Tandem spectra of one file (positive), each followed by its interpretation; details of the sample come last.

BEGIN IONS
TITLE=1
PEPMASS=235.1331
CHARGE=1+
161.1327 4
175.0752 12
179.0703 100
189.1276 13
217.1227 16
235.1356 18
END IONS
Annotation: The ion is C14H19O3+. Observed at 5.5 min.

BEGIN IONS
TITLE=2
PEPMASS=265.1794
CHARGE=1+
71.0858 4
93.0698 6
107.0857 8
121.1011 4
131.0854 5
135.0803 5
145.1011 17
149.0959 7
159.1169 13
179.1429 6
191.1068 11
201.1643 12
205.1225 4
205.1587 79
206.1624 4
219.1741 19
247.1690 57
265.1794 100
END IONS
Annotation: The ion is C16H25O3+. Observed at 5.5 min.

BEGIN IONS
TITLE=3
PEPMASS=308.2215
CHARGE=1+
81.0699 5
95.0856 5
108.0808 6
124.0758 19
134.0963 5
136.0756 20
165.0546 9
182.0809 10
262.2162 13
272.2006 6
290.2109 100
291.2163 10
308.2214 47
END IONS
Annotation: The ion is C18H30NO3+. Observed at 5.6 min.

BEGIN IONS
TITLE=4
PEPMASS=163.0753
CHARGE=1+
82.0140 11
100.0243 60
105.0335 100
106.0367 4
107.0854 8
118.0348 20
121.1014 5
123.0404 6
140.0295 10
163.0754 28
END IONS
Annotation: The ion is C10H11O2+. Observed at 5.5 min.
Chance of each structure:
Benzoylacetone, CC(=O)CC(=O)c1ccccc1 as [M+H]+: 30%
Allyl benzoate, C=CCOC(=O)c1ccccc1 as [M+H]+: 7%
3-hydroxypropyl benzoate, O=C(OCCCO)c1ccccc1 as [M+H-H2O]+: 5%
2-hydroxypropyl benzoate, CC(O)COC(=O)c1ccccc1 as [M+H-H2O]+: 4%
not listed: 54%

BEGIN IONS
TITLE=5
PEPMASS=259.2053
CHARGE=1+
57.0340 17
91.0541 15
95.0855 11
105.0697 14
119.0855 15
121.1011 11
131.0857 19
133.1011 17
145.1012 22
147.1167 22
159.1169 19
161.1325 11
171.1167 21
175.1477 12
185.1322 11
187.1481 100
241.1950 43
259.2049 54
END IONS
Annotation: The ion is C18H27O+. Observed at 5.9 min.

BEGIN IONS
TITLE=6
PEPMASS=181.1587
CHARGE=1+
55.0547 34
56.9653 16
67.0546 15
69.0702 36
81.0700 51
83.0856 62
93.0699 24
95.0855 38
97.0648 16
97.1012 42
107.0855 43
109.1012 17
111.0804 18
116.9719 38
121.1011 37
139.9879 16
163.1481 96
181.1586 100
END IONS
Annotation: The ion is C12H21O+. Observed at 5.7 min.

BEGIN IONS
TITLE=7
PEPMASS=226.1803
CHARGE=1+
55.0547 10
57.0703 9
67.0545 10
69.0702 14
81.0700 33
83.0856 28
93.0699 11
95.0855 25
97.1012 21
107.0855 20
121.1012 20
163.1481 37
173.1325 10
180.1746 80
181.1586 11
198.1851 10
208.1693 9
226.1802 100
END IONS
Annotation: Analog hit: FA 13:1;O2 | [M+H-H2O]+ | delta -0.9840 | +HN -O. Ion formula C13H24NO2+. Probably O replaced by NH (such as acid to amide); the site is not known. The formula is firmer than the structure. Observed at 5.5 min.

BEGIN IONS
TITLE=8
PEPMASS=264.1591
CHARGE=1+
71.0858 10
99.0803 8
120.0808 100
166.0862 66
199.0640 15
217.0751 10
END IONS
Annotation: Formula C15H21NO3, ion [M+H]+. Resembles Phe-C6:0 (CCCCCC(=O)NC(Cc1ccccc1)C(=O)O) but not peak for peak; possibly an isomer. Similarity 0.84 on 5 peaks. Observed at 5.7 min.

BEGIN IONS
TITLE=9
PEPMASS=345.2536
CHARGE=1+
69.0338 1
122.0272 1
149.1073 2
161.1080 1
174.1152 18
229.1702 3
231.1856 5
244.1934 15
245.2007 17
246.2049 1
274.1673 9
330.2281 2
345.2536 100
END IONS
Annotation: Ion C21H33N2O2+, likely [M+H]+ of C21H32N2O2; structure open. Observed at 5.8 min.

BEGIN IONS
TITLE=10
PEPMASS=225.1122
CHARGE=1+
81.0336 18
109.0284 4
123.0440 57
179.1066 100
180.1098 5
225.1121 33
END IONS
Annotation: Ion C12H17O4+, likely [M+H]+ of C12H16O4; structure open. Observed at 5.6 min.

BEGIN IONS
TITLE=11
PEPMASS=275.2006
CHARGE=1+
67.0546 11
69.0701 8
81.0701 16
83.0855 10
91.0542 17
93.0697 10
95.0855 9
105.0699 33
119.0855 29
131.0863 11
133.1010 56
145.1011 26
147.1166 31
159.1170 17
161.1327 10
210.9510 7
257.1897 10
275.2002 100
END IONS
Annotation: The ion is C18H27O2+. Likely class: Fatty Acyls. Observed at 5.6 min.

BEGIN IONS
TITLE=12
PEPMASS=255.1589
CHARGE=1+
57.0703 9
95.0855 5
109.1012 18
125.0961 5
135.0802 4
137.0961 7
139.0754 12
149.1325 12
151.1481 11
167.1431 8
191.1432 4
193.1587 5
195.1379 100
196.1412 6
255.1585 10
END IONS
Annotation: The ion is C14H23O4+. Observed at 5.9 min.

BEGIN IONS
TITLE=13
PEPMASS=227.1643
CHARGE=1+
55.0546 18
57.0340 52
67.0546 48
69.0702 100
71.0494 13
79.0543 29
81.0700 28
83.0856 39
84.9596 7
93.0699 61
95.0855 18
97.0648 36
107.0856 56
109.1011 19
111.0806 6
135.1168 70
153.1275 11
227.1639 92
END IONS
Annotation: The ion is C13H23O3+. Observed at 6.0 min.

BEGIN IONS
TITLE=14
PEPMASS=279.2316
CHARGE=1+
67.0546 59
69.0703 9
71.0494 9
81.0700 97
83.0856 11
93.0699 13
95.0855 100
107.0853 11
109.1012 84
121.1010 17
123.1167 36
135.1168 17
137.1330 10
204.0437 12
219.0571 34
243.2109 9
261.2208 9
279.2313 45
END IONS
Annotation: The ion is C18H31O2+. Likely class: Fatty Acyls. Observed at 6.0 min.

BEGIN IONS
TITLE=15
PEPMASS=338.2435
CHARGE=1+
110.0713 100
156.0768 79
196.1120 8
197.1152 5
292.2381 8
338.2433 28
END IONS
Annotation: Level 2: C18H31N3O3 | [M+H]+ | C(Cc1c[nH]cn1)(NC(=O)CCCCCCCCCCC)C(=O)O The isomer His-C12:0 fits about as well. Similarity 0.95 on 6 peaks. Observed at 5.6 min.

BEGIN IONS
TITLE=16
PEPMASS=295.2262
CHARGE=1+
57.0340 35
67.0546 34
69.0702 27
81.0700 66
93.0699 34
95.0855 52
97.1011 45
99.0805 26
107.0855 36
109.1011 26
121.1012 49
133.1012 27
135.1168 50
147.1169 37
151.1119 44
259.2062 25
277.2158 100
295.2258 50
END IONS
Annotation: The ion is C18H31O3+. Observed at 5.9 min.

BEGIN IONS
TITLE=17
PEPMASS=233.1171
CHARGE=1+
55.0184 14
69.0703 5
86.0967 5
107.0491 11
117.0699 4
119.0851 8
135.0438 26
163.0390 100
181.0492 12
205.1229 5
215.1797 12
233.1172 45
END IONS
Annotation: The ion is C14H17O3+. Observed at 5.8 min.

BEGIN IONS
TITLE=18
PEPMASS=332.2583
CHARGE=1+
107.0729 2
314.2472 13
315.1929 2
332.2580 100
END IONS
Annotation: The ion is C21H34NO2+. Observed at 5.6 min.

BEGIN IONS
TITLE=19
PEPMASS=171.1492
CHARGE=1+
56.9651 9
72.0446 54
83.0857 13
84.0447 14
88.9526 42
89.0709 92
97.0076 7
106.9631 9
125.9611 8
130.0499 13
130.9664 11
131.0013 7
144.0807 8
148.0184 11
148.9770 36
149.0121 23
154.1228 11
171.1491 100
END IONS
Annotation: The ion is C9H19N2O+. Observed at 5.5 min.
Chance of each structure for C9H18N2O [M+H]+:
3-Cyclohexyl-1,1-dimethylurea, CN(C)C(=O)NC1CCCCC1: 37%
not listed: 63%

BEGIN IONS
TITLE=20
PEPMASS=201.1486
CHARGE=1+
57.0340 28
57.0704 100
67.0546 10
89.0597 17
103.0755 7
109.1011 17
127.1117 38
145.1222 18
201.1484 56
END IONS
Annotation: The ion is C11H21O3+. Observed at 5.5 min.

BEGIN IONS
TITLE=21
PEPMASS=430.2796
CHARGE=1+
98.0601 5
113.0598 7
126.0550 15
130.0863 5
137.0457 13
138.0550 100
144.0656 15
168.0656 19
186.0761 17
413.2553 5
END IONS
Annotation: The ion is C22H40NO7+. Likely class: Organooxygen compounds. Observed at 6.0 min.
Chance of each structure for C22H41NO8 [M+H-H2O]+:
CCCCCCCCCCCC(O)CC(=O)OC1C(O)C(CO)OC(O)C1NC(C)=O: 9%
not listed: 91%

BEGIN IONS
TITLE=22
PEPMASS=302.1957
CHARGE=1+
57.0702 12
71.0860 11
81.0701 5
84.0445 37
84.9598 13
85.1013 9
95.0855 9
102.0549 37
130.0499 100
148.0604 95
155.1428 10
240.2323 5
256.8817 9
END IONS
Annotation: Glu-C10:0, C15H27NO5, [M+H]+, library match (level 2). SMILES C(CCCCC)CCCC(=O)NC(CCC(=O)O)C(=O)O. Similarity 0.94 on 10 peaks. Observed at 5.8 min.

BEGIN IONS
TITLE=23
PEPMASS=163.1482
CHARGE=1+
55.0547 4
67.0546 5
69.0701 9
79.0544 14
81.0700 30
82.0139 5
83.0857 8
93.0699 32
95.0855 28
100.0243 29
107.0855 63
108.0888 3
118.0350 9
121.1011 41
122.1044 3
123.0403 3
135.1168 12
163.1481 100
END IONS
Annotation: The ion is C12H19+. May be an in-source fragment. Observed at 5.6 min.

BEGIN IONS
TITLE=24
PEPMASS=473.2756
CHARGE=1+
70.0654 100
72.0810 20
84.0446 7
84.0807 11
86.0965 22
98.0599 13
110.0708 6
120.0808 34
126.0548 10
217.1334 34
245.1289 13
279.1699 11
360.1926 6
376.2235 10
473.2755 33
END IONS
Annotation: Ion C25H37N4O5+, likely [M+H]+ of C25H36N4O5; structure open. Likely class: Polypeptides. Observed at 5.5 min.
Chance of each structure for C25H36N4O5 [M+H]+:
CC(C)CC(NC(=O)C(Cc1ccccc1)NC(=O)C1CCCN1C(=O)C1CCCN1)C(=O)O (in silico): 16%
CCC(C)C(NC(=O)C(Cc1ccccc1)NC(=O)C1CCCN1C(=O)C1CCCN1)C(=O)O (in silico): 7%
not listed: 77%

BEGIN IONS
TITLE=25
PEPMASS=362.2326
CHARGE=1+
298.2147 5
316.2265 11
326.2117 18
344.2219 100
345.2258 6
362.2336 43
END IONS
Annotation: Ion C21H32NO4+, likely [M+H]+ of C21H31NO4; structure open. Observed at 5.7 min.

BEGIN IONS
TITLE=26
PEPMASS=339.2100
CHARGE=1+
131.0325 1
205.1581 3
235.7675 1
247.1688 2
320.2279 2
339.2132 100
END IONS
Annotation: No confident match or formula. Observed at 6.0 min.

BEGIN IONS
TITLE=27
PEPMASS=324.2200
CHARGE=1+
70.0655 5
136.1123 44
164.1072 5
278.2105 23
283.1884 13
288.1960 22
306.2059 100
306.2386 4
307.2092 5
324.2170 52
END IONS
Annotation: Unassigned. Observed at 5.5 min.

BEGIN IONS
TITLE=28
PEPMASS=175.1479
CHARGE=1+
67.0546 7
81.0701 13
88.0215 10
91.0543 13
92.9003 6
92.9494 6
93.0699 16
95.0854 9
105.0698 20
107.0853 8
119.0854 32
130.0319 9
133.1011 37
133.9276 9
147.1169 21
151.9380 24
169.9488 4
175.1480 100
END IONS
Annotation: The ion is C13H19+. Observed at 5.9 min.

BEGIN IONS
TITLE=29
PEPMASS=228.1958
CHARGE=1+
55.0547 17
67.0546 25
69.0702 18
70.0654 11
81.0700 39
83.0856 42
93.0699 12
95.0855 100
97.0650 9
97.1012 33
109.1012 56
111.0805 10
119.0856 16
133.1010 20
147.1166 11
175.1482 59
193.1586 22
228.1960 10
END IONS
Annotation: The ion is C13H26NO2+. Likely class: Fatty Acyls. Observed at 5.8 min.

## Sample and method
Organism: Escherichia coli
Mass spectrometer: Q Exactive
Preparation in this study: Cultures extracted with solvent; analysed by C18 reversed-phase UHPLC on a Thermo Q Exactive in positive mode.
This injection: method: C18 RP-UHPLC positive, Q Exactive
Dataset: cheese cultures - Jan 2018
Tags: cheese, bacteria, fungi, untargeted
